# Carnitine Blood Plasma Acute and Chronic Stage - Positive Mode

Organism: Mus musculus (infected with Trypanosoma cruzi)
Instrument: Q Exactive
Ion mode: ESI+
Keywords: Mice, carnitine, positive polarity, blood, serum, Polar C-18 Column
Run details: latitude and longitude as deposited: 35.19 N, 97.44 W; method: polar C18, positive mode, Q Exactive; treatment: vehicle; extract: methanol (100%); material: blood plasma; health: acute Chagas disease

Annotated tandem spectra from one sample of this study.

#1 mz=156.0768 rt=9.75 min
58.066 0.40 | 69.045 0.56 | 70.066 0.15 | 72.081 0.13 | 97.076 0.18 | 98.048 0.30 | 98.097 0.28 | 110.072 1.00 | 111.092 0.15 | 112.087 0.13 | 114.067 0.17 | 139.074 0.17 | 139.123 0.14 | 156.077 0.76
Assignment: Likely formula C6H9N3O2 ([M+H]+, ion C6H10N3O2+).
Fragment ions: 156.077 = C6H10N3O2+ precursor; 139.074 = C6H9N3O+•; 114.067 = C4H8N3O+; 112.087 = C5H10N3+; 110.072 = C5H8N3+; 97.076 = C5H9N2+; 72.081 = C4H10N+; 70.066 = C4H8N+; 69.045 = C3H5N2+; 58.066 = C3H8N+
Ranked candidates for C6H9N3O2 [M+H]+: histidine, NC(Cc1c[nH]cn1)C(=O)O, p=0.44; other, p=0.56

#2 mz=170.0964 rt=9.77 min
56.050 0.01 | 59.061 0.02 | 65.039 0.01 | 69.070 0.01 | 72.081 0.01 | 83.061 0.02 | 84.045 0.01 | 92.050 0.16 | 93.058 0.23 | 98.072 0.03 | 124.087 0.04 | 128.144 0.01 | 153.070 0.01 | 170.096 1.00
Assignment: Composition C12H12N+; not identified further. Likely class: Benzene and substituted derivatives.
Fragment ions: 170.096 = C12H12N+ precursor; 153.070 = C12H9+; 93.058 = C6H7N+•; 92.050 = C6H6N+; 65.039 = C5H5+

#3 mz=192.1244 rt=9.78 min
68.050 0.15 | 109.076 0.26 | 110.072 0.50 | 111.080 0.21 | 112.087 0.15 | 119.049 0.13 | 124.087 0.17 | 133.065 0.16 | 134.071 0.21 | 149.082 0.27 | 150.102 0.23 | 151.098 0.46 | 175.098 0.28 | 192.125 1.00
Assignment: Composition C9H14N5+; not identified further.
Fragment ions: 192.125 = C9H14N5+ precursor; 175.098 = C9H11N4+; 151.098 = C7H11N4+; 150.102 = C8H12N3+; 149.082 = C7H9N4+; 134.071 = C7H8N3+; 133.065 = C7H7N3+•; 124.087 = C6H10N3+; 119.049 = C6H5N3+•; 112.087 = C5H10N3+; 110.072 = C5H8N3+; 109.076 = C6H9N2+; 68.050 = C4H6N+
